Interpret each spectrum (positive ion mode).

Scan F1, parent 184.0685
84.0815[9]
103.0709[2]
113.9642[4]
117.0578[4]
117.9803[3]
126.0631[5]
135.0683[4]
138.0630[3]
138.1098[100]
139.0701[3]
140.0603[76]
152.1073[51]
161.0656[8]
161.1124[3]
No confident match or formula. RT = 8.4 min

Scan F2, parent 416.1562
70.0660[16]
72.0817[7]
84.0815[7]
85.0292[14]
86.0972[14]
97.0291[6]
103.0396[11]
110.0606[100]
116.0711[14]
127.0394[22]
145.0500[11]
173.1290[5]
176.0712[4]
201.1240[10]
C18H26NO10+; most likely C18H25NO10 as [M+H]+. No structure assigned. RT = 8.4 min.
Assigned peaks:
- 70.0660 C4H8N+
- 72.0817 C4H10N+
- 84.0815 C5H10N+
- 85.0292 C4H5O2+
- 86.0972 C5H12N+
- 97.0291 C5H5O2+
- 103.0396 C4H7O3+
- 110.0606 C6H8NO+
- 116.0711 C5H10NO2+
- 127.0394 C6H7O3+
- 145.0500 C6H9O4+
- 176.0712 C10H10NO2+
Candidates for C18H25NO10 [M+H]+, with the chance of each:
- CC(O)(CC(=O)O)CC(=O)OCC1OC(Oc2ccc(N)cc2)C(O)C(O)C1O (in silico), p=10%
- none of these, p=90%

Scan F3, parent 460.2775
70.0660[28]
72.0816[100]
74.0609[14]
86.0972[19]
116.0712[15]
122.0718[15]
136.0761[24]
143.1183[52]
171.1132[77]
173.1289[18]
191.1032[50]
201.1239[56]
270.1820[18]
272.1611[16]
C20H38N5O7+; most likely C20H37N5O7 as [M+H]+. No structure assigned. Likely class: Carboxylic acids and derivatives. RT = 8.4 min.
Assigned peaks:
- 70.0660 C4H8N+
- 72.0816 C4H10N+
- 74.0609 C3H8NO+
- 86.0972 C5H12N+
- 116.0712 C5H10NO2+
- 122.0718 C6H8N3+
- 136.0761 C8H10NO+
- 143.1183 C7H15N2O+
- 171.1132 C8H15N2O2+
- 173.1289 C8H17N2O2+
- 191.1032 C7H15N2O4+
- 201.1239 C9H17N2O3+
- 270.1820 C13H24N3O3+
- 272.1611 C12H22N3O4+

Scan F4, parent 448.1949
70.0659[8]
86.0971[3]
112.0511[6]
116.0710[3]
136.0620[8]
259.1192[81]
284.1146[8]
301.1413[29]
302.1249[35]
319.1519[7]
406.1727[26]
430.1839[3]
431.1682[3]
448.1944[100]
C19H26N7O6+; most likely C19H25N7O6 as [M+H]+. No structure assigned. Likely class: Carboxylic acids and derivatives. RT = 8.1 min.
Assigned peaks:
- 70.0659 C4H8N+
- 112.0511 C4H6N3O+
- 136.0620 C5H6N5+
- 302.1249 C14H16N5O3+
- 319.1519 C14H19N6O3+
- 406.1727 C18H24N5O6+ loss of CH2N2
- 431.1682 C19H23N6O6+ loss of NH3
- 448.1944 C19H26N7O6+ (precursor)
Candidates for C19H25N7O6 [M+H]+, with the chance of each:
- NC1=NC2NCC(CNc3ccc(C(=O)NC(CCC(=O)O)C(=O)O)cc3)NC2C(=O)N1, p=14%
- NC1(CNc2ccc(C(=O)NC(CCC(=O)O)C(=O)O)cc2)NC(=O)C2=C(NCCN2)N1, p=3%
- none of these, p=83%

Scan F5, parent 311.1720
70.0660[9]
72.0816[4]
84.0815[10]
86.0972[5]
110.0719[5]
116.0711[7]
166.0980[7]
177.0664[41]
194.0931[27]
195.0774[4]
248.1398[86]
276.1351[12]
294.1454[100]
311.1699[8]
Composition C14H23N4O4+; not identified further. RT = 8.5 min.
Assigned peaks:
- 70.0660 C4H8N+
- 84.0815 C5H10N+
- 86.0972 C5H12N+
- 110.0719 C5H8N3+
- 116.0711 C5H10NO2+
- 166.0980 C8H12N3O+
- 177.0664 C9H9N2O2+
- 194.0931 C9H12N3O2+
- 195.0774 C9H11N2O3+
- 248.1398 C13H18N3O2+ loss of CH5NO2
- 276.1351 C14H18N3O3+ loss of H2O + NH3
- 294.1454 C14H20N3O4+ loss of NH3
- 311.1699 C14H23N4O4+ (precursor)

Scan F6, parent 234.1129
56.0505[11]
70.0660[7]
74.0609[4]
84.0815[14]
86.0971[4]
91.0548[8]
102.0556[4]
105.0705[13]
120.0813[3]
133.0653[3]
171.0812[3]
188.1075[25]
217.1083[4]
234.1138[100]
C13H16NO3+; most likely C13H15NO3 as [M+H]+. No structure assigned. Likely class: Carboxylic acids and derivatives. RT = 8.3 min.
Assigned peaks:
- 56.0505 C3H6N+
- 70.0660 C4H8N+
- 74.0609 C3H8NO+
- 84.0815 C5H10N+
- 86.0971 C5H12N+
- 91.0548 C7H7+
- 102.0556 C4H8NO2+
- 105.0705 C8H9+
- 120.0813 C8H10N+
- 133.0653 C9H9O+
- 171.0812 C12H11O+ loss of CH5NO2
- 188.1075 C12H14NO+ loss of CH2O2
- 234.1138 C13H16NO3+ (precursor)
Candidates, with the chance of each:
- 3-hydroxy-2-(3-phenylpropanoylamino)butanoic acid, CC(O)C(NC(=O)CCc1ccccc1)C(=O)O as [M+H-H2O]+ (in silico), p=13%
- 1-(3-phenylpropanoylamino)cyclopropane-1-carboxylic acid, O=C(CCc1ccccc1)NC1(C(=O)O)CC1 as [M+H]+, p=6%
- N-[(3S)-2-oxooxolan-3-yl]-3-phenylpropanamide, O=C(CCc1ccccc1)NC1CCOC1=O as [M+H]+, p=4%
- none of these, p=77%

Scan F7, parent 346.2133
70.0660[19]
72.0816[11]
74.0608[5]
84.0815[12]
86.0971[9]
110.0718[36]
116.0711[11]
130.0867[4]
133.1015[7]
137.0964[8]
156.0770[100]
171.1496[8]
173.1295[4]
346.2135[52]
C19H28N3O3+; most likely C19H27N3O3 as [M+H]+. No structure assigned. Likely class: Carboxylic acids and derivatives. RT = 8.6 min.
Assigned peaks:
- 70.0660 C4H8N+
- 72.0816 C4H10N+
- 74.0608 C3H8NO+
- 84.0815 C5H10N+
- 86.0971 C5H12N+
- 110.0718 C5H8N3+
- 116.0711 C5H10NO2+
- 130.0867 C6H12NO2+
- 133.1015 C10H13+
- 137.0964 C9H13O+
- 156.0770 C6H10N3O2+
- 171.1496 C9H19N2O+
- 346.2135 C19H28N3O3+ (precursor)

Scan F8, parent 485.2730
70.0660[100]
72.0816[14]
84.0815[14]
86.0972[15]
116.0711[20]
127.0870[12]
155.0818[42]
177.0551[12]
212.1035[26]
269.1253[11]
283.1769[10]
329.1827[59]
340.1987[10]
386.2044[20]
C21H37N6O7+; most likely C21H36N6O7 as [M+H]+. No structure assigned. Likely class: Polypeptides. RT = 8.1 min.
Assigned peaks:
- 70.0660 C4H8N+
- 72.0816 C4H10N+
- 84.0815 C5H10N+
- 86.0972 C5H12N+
- 116.0711 C5H10NO2+
- 127.0870 C6H11N2O+
- 155.0818 C7H11N2O2+
- 177.0551 C10H9O3+
- 212.1035 C9H14N3O3+
- 269.1253 C11H17N4O4+
- 329.1827 C14H25N4O5+
- 340.1987 C15H26N5O4+
- 386.2044 C16H28N5O6+ loss of C5H9NO

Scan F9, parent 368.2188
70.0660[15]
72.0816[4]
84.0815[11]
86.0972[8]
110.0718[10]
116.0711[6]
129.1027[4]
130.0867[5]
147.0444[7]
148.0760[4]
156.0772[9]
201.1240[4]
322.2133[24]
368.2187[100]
Best ion formula, uncertain: C18H30N3O5+. RT = 8.7 min.
Assigned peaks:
- 70.0660 C4H8N+
- 72.0816 C4H10N+
- 84.0815 C5H10N+
- 86.0972 C5H12N+
- 110.0718 C5H8N3+
- 116.0711 C5H10NO2+
- 129.1027 C6H13N2O+
- 130.0867 C6H12NO2+
- 147.0444 C9H7O2+
- 148.0760 C9H10NO+
- 156.0772 C6H10N3O2+
- 201.1240 C9H17N2O3+
- 322.2133 C17H28N3O3+ loss of CH2O2
- 368.2187 C18H30N3O5+ (precursor)

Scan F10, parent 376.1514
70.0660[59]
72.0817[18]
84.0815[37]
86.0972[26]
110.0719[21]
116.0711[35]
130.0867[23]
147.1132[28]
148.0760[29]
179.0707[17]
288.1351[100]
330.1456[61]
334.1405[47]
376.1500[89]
C18H22N3O6+; most likely C18H21N3O6 as [M+H]+. No structure assigned. Likely class: Carboxylic acids and derivatives. RT = 8.4 min.
Assigned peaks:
- 70.0660 C4H8N+
- 72.0817 C4H10N+
- 84.0815 C5H10N+
- 86.0972 C5H12N+
- 110.0719 C5H8N3+
- 116.0711 C5H10NO2+
- 130.0867 C6H12NO2+
- 147.1132 C6H15N2O2+
- 148.0760 C9H10NO+
- 179.0707 C10H11O3+
- 288.1351 C15H18N3O3+ loss of C3H4O3
- 330.1456 C17H20N3O4+ loss of CH2O2
- 334.1405 C16H20N3O5+ loss of C2H2O
- 376.1500 C18H22N3O6+ (precursor)

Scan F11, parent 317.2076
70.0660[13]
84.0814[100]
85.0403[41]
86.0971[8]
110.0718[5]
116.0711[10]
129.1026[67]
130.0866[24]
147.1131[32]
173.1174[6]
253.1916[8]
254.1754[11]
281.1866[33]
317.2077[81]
C15H29N2O5+; most likely C15H28N2O5 as [M+H]+. No structure assigned. Likely class: Carboxylic acids and derivatives. RT = 8.6 min.
Assigned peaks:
- 70.0660 C4H8N+
- 84.0814 C5H10N+
- 85.0403 C3H5N2O+
- 86.0971 C5H12N+
- 116.0711 C5H10NO2+
- 129.1026 C6H13N2O+
- 130.0866 C6H12NO2+
- 147.1131 C6H15N2O2+
- 173.1174 C9H17O3+
- 253.1916 C14H25N2O2+ loss of CH2O2 + H2O
- 254.1754 C14H24NO3+ loss of CH5NO2
- 281.1866 C15H25N2O3+ loss of 2 H2O
- 317.2077 C15H29N2O5+ (precursor)
Candidates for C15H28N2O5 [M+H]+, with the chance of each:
- 9-[[(1S)-5-amino-1-carboxypentyl]amino]-9-oxononanoic acid, NCCCCC(NC(=O)CCCCCCCC(=O)O)C(=O)O (in silico), p=13%
- 9-[[(5S)-5-amino-5-carboxypentyl]amino]-9-oxononanoic acid, NC(CCCCNC(=O)CCCCCCCC(=O)O)C(=O)O, p=8%
- none of these, p=79%

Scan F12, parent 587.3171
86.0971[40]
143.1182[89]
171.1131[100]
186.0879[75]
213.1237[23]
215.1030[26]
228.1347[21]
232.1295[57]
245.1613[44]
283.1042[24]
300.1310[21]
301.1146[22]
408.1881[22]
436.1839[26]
C24H43N8O9+; most likely C24H42N8O9 as [M+H]+. No structure assigned. Likely class: Carboxylic acids and derivatives. RT = 8.3 min.
Assigned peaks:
- 86.0971 C5H12N+
- 143.1182 C7H15N2O+
- 171.1131 C8H15N2O2+
- 186.0879 C7H12N3O3+
- 213.1237 C10H17N2O3+
- 215.1030 C9H15N2O4+
- 228.1347 C10H18N3O3+
- 232.1295 C9H18N3O4+
- 245.1613 C10H21N4O3+
- 301.1146 C11H17N4O6+

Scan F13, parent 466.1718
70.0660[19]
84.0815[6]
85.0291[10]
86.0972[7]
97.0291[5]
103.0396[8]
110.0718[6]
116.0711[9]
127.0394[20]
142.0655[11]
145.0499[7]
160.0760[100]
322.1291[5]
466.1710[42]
Best ion formula, uncertain: C22H28NO10+. RT = 8.5 min.
Assigned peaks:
- 70.0660 C4H8N+
- 84.0815 C5H10N+
- 85.0291 C4H5O2+
- 86.0972 C5H12N+
- 97.0291 C5H5O2+
- 103.0396 C4H7O3+
- 116.0711 C5H10NO2+
- 127.0394 C6H7O3+
- 142.0655 C10H8N+
- 145.0499 C6H9O4+
- 160.0760 C10H10NO+
- 322.1291 C16H20NO6+
- 466.1710 C22H28NO10+ (precursor)

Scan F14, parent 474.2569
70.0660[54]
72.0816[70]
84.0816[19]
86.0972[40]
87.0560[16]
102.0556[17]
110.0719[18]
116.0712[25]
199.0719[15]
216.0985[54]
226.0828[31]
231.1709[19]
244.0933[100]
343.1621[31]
C20H36N5O8+; most likely C20H35N5O8 as [M+H]+. No structure assigned. RT = 8.6 min.
Assigned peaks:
- 70.0660 C4H8N+
- 72.0816 C4H10N+
- 84.0816 C5H10N+
- 86.0972 C5H12N+
- 87.0560 C3H7N2O+
- 102.0556 C4H8NO2+
- 110.0719 C5H8N3+
- 116.0712 C5H10NO2+
- 199.0719 C8H11N2O4+
- 216.0985 C8H14N3O4+
- 226.0828 C9H12N3O4+
- 231.1709 C11H23N2O3+
- 244.0933 C9H14N3O5+
- 343.1621 C14H23N4O6+

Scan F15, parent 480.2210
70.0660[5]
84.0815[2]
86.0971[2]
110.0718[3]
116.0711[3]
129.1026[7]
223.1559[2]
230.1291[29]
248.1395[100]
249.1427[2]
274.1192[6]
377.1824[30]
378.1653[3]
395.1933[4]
Not annotated. RT = 8.1 min

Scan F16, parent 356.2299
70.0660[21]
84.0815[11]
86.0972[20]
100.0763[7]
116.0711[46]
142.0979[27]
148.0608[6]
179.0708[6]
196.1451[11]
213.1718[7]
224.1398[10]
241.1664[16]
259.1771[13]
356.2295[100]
C16H30N5O4+; most likely C16H29N5O4 as [M+H]+. No structure assigned. Likely class: Carboxylic acids and derivatives. RT = 8.5 min.
Assigned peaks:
- 70.0660 C4H8N+
- 84.0815 C5H10N+
- 86.0972 C5H12N+
- 100.0763 C5H10NO+
- 116.0711 C5H10NO2+
- 142.0979 C6H12N3O+
- 148.0608 C5H10NO4+
- 179.0708 C10H11O3+
- 196.1451 C10H18N3O+
- 213.1718 C10H21N4O+
- 224.1398 C11H18N3O2+
- 241.1664 C11H21N4O2+
- 259.1771 C11H23N4O3+ loss of C5H7NO
- 356.2295 C16H30N5O4+ (precursor)
Candidates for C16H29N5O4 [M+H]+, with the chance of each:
- CC(C)C(NC(=O)CCCCN=C(N)N)C(=O)N1CCCC1C(=O)O (in silico), p=13%
- none of these, p=87%

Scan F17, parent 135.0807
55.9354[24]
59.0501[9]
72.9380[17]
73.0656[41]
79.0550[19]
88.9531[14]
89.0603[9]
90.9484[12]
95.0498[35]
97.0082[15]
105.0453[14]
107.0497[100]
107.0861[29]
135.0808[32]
Composition C9H11O+; not identified further. RT = 8.3 min.
Assigned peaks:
- 59.0501 C3H7O+ loss of C6H4
- 79.0550 C6H7+ loss of C3H4O
- 95.0498 C6H7O+ loss of C3H4
- 107.0497 C7H7O+ loss of C2H4
- 107.0861 C8H11+ loss of CO
- 135.0808 C9H11O+ (precursor)

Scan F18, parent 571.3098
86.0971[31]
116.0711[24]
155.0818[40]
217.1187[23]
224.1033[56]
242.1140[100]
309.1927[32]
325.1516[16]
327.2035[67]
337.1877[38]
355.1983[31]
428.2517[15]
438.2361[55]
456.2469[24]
C25H43N6O9+; most likely C25H42N6O9 as [M+H]+. No structure assigned. Likely class: Polypeptides. RT = 8.4 min.
Assigned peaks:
- 86.0971 C5H12N+
- 116.0711 C5H10NO2+
- 155.0818 C7H11N2O2+
- 217.1187 C9H17N2O4+
- 224.1033 C10H14N3O3+
- 242.1140 C10H16N3O4+
- 428.2517 C19H34N5O6+
- 438.2361 C20H32N5O6+
- 456.2469 C20H34N5O7+

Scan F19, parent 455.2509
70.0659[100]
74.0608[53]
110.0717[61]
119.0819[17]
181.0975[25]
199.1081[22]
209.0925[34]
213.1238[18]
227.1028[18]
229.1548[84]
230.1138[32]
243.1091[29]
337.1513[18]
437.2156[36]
C21H35N4O7+; most likely C21H34N4O7 as [M+H]+. No structure assigned. Likely class: Polypeptides. RT = 8.6 min.
Assigned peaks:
- 70.0659 C4H8N+
- 74.0608 C3H8NO+
- 110.0717 C5H8N3+
- 119.0819 C4H11N2O2+
- 181.0975 C9H13N2O2+
- 199.1081 C9H15N2O3+
- 209.0925 C10H13N2O3+
- 213.1238 C10H17N2O3+
- 227.1028 C10H15N2O4+
- 229.1548 C11H21N2O3+
- 230.1138 C9H16N3O4+
- 243.1091 C9H15N4O4+
- 337.1513 C15H21N4O5+
- 437.2156 C21H31N3O7+•

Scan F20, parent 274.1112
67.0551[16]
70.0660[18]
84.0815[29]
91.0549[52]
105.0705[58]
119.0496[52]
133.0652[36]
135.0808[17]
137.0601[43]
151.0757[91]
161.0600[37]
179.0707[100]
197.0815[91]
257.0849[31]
Best ion formula, uncertain: C12H20NO4S+. RT = 8.7 min.
Assigned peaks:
- 67.0551 C5H7+
- 91.0549 C7H7+
- 105.0705 C8H9+
- 119.0496 C8H7O+
- 133.0652 C9H9O+
- 135.0808 C9H11O+
- 137.0601 C8H9O2+
- 151.0757 C9H11O2+
- 161.0600 C10H9O2+
- 179.0707 C10H11O3+ loss of C2H9NOS
- 197.0815 C10H13O4+ loss of C2H7NS
- 257.0849 C12H17O4S+ loss of NH3

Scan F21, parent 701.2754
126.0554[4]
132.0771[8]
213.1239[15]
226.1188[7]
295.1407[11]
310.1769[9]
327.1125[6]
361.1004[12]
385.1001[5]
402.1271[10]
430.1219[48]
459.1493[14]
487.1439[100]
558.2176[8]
No annotation. RT = 8.5 min

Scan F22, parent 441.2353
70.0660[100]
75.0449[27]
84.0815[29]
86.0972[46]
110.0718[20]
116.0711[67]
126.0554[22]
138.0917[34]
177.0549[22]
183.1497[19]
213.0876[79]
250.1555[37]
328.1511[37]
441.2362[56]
C20H33N4O7+; most likely C20H32N4O7 as [M+H]+. No structure assigned. RT = 8.2 min.
Assigned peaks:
- 70.0660 C4H8N+
- 75.0449 C3H7O2+
- 84.0815 C5H10N+
- 86.0972 C5H12N+
- 110.0718 C5H8N3+
- 116.0711 C5H10NO2+
- 126.0554 C6H8NO2+
- 138.0917 C8H12NO+
- 177.0549 C10H9O3+
- 183.1497 C10H19N2O+
- 213.0876 C9H13N2O4+
- 250.1555 C13H20N3O2+
- 328.1511 C14H22N3O6+
- 441.2362 C20H33N4O7+ (precursor)

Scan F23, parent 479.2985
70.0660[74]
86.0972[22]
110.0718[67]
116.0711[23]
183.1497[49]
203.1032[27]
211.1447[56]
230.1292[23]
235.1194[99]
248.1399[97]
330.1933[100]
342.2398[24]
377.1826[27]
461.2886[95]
C23H39N6O5+; most likely C23H38N6O5 as [M+H]+. No structure assigned. Likely class: Polypeptides. RT = 8.2 min.
Assigned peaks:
- 70.0660 C4H8N+
- 86.0972 C5H12N+
- 110.0718 C5H8N3+
- 116.0711 C5H10NO2+
- 183.1497 C10H19N2O+
- 203.1032 C8H15N2O4+
- 211.1447 C11H19N2O2+
- 230.1292 C13H16N3O+
- 235.1194 C11H15N4O2+
- 248.1399 C13H18N3O2+
- 330.1933 C17H24N5O2+
- 342.2398 C17H32N3O4+
- 377.1826 C18H25N4O5+
- 461.2886 C23H37N6O4+ loss of H2O

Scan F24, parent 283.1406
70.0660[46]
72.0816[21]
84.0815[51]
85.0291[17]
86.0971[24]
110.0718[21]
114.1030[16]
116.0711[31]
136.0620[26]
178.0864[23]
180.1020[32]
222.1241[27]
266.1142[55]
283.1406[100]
Best ion formula, uncertain: C12H19N4O4+. Likely class: Carboxylic acids and derivatives. RT = 8.6 min.
Assigned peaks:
- 70.0660 C4H8N+
- 72.0816 C4H10N+
- 84.0815 C5H10N+
- 85.0291 C4H5O2+
- 86.0971 C5H12N+
- 110.0718 C5H8N3+
- 114.1030 C5H12N3+
- 116.0711 C5H10NO2+
- 136.0620 C4H10NO4+
- 178.0864 C10H12NO2+
- 180.1020 C10H14NO2+
- 222.1241 C11H16N3O2+ loss of CH3NO2
- 266.1142 C12H16N3O4+ loss of NH3
- 283.1406 C12H19N4O4+ (precursor)

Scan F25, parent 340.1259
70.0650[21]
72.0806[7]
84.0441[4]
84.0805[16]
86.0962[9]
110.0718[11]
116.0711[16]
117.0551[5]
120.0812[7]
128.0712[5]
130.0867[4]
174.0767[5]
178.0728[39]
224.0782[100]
C13H18N5O6+; most likely C13H17N5O6 as [M+H]+. No structure assigned. RT = 8.7 min.
Assigned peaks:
- 70.0650 C4H8N+
- 72.0806 C4H10N+
- 84.0441 C4H6NO+
- 84.0805 C5H10N+
- 86.0962 C5H12N+
- 110.0718 C5H8N3+
- 116.0711 C5H10NO2+
- 117.0551 C5H9O3+
- 120.0812 C8H10N+
- 128.0712 C6H10NO2+
- 130.0867 C6H12NO2+
- 174.0767 C7H12NO4+
- 178.0728 C7H8N5O+
- 224.0782 C8H10N5O3+
Candidates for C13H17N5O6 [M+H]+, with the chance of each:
- CC(Nc1nc2c(ncn2C2CC(O)C(CO)O2)c(=O)[nH]1)C(=O)O, p=34%
- none of these, p=66%

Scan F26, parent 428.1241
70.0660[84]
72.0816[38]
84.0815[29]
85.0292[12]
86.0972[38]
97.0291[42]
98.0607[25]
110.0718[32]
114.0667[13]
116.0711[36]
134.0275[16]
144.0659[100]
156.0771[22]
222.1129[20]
C16H22N5O7S+; most likely C16H21N5O7S as [M+H]+. No structure assigned. RT = 8.6 min.
Assigned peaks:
- 70.0660 C4H8N+
- 72.0816 C4H10N+
- 84.0815 C5H10N+
- 85.0292 C4H5O2+
- 86.0972 C5H12N+
- 97.0291 C5H5O2+
- 98.0607 C5H8NO+
- 110.0718 C5H8N3+
- 114.0667 C4H8N3O+
- 116.0711 C5H10NO2+
- 134.0275 C4H8NO2S+
- 144.0659 C6H10NO3+
- 156.0771 C6H10N3O2+
- 222.1129 C12H16NO3+
Candidates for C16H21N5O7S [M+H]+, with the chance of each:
- CC(=O)NC(CCSCC1OC(n2cnc3c(O)ncnc32)C(O)C1O)C(=O)O (in silico), p=19%
- none of these, p=81%

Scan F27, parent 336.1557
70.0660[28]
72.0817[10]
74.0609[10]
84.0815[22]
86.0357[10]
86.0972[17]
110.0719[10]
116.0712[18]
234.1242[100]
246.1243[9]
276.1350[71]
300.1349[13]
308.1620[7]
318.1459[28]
C16H22N3O5+; most likely C16H21N3O5 as [M+H]+. No structure assigned. RT = 8.4 min.
Assigned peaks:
- 70.0660 C4H8N+
- 72.0817 C4H10N+
- 74.0609 C3H8NO+
- 84.0815 C5H10N+
- 86.0972 C5H12N+
- 110.0719 C5H8N3+
- 116.0712 C5H10NO2+
- 234.1242 C12H16N3O2+
- 246.1243 C13H16N3O2+ loss of C3H6O3
- 276.1350 C14H18N3O3+ loss of C2H4O2
- 300.1349 C16H18N3O3+ loss of 2 H2O
- 308.1620 C15H22N3O4+ loss of CO
- 318.1459 C16H20N3O4+ loss of H2O

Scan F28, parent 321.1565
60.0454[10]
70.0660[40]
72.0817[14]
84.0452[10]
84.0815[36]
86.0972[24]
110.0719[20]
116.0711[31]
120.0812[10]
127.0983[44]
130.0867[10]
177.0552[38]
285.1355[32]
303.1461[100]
Best ion formula, uncertain: C15H21N4O4+. RT = 8.4 min.
Assigned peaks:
- 60.0454 C2H6NO+
- 70.0660 C4H8N+
- 72.0817 C4H10N+
- 84.0452 C4H6NO+
- 84.0815 C5H10N+
- 86.0972 C5H12N+
- 110.0719 C5H8N3+
- 116.0711 C5H10NO2+
- 120.0812 C8H10N+
- 127.0983 C5H11N4+
- 130.0867 C6H12NO2+
- 177.0552 C10H9O3+
- 285.1355 C15H17N4O2+ loss of 2 H2O
- 303.1461 C15H19N4O3+ loss of H2O

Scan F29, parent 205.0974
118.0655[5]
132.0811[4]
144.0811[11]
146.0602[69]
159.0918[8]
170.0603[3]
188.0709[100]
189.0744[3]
[M+H]+, C11H12N2O2, NC(Cc1c[nH]c2ccccc12)C(=O)O, Tryptophan [level 2] The spectrum does not separate it from O=C(O)CNCc1c[nH]c2ccccc12. Belongs to Organoheterocyclic compounds > Indoles and derivatives. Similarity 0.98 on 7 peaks. RT = 8.5 min.
Assigned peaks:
- 118.0655 C8H8N+ loss of C3H5NO2
- 132.0811 C9H10N+ loss of C2H3NO2
- 144.0811 C10H10N+ loss of CH3NO2
- 146.0602 C9H8NO+ loss of C2H5NO
- 159.0918 C10H11N2+ loss of CH2O2
- 170.0603 C11H8NO+ loss of H2O + NH3
- 188.0709 C11H10NO2+ loss of NH3

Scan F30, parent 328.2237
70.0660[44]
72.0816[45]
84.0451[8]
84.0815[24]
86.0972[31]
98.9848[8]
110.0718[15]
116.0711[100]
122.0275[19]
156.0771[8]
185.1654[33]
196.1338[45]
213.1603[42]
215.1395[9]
C16H30N3O4+; most likely C16H29N3O4 as [M+H]+. No structure assigned. RT = 8.2 min.
Assigned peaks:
- 70.0660 C4H8N+
- 72.0816 C4H10N+
- 84.0451 C4H6NO+
- 84.0815 C5H10N+
- 86.0972 C5H12N+
- 110.0718 C5H8N3+
- 116.0711 C5H10NO2+
- 156.0771 C6H10N3O2+
- 185.1654 C10H21N2O+
- 196.1338 C11H18NO2+
- 213.1603 C11H21N2O2+
- 215.1395 C10H19N2O3+

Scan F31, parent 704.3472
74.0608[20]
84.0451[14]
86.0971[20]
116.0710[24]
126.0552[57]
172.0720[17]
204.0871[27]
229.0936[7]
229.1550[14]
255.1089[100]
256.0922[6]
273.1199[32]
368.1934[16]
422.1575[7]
C29H50N7O13+; most likely C29H49N7O13 as [M+H]+. No structure assigned. RT = 8.1 min.
Assigned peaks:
- 74.0608 C3H8NO+
- 84.0451 C4H6NO+
- 86.0971 C5H12N+
- 116.0710 C5H10NO2+
- 126.0552 C6H8NO2+
- 172.0720 C6H10N3O3+
- 204.0871 C8H14NO5+
- 229.1550 C11H21N2O3+
- 422.1575 C19H24N3O8+

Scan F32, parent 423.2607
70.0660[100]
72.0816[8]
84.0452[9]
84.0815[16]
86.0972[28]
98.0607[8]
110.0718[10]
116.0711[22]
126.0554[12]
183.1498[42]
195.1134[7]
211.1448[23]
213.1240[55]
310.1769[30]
C21H35N4O5+; most likely C21H34N4O5 as [M+H]+. No structure assigned. RT = 8.2 min.
Assigned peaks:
- 70.0660 C4H8N+
- 72.0816 C4H10N+
- 84.0452 C4H6NO+
- 84.0815 C5H10N+
- 86.0972 C5H12N+
- 98.0607 C5H8NO+
- 110.0718 C5H8N3+
- 116.0711 C5H10NO2+
- 126.0554 C6H8NO2+
- 183.1498 C10H19N2O+
- 195.1134 C10H15N2O2+
- 211.1448 C11H19N2O2+
- 213.1240 C10H17N2O3+
- 310.1769 C15H24N3O4+
Candidates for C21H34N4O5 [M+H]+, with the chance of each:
- CC(C)CC(N)C(=O)N1CCCC1C(=O)N1CCCC1C(=O)N1CCCC1C(=O)O (in silico), p=12%
- CCC(C)C(N)C(=O)N1CCCC1C(=O)N1CCCC1C(=O)N1CCCC1C(=O)O (in silico), p=9%
- none of these, p=79%

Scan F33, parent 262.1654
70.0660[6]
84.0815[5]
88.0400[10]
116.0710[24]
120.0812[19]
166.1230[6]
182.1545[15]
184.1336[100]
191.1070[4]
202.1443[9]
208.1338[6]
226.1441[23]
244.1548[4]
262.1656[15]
Composition C12H24NO5+; not identified further. RT = 8.6 min.
Assigned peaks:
- 70.0660 C4H8N+
- 84.0815 C5H10N+
- 88.0400 C3H6NO2+
- 116.0710 C5H10NO2+
- 120.0812 C8H10N+
- 166.1230 C10H16NO+ loss of C2H8O4
- 182.1545 C11H20NO+ loss of CH4O4
- 184.1336 C10H18NO2+ loss of C2H6O3
- 191.1070 C12H15O2+ loss of H9NO3
- 202.1443 C10H20NO3+ loss of C2H4O2
- 208.1338 C12H18NO2+ loss of 3 H2O
- 226.1441 C12H20NO3+ loss of 2 H2O
- 262.1656 C12H24NO5+ (precursor)

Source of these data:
Source: Mus musculus
Mass spectrometer: Q-Exactive
Preparation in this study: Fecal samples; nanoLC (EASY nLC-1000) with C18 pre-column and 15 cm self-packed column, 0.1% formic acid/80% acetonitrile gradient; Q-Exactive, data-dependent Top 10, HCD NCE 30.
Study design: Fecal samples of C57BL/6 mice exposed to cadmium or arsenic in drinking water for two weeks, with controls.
Material: feces
Medium: drinking water
Time: 2 weeks exposure
Strain: C57BL/6
Method: nanoLC Q-Exactive positive DDA
Project: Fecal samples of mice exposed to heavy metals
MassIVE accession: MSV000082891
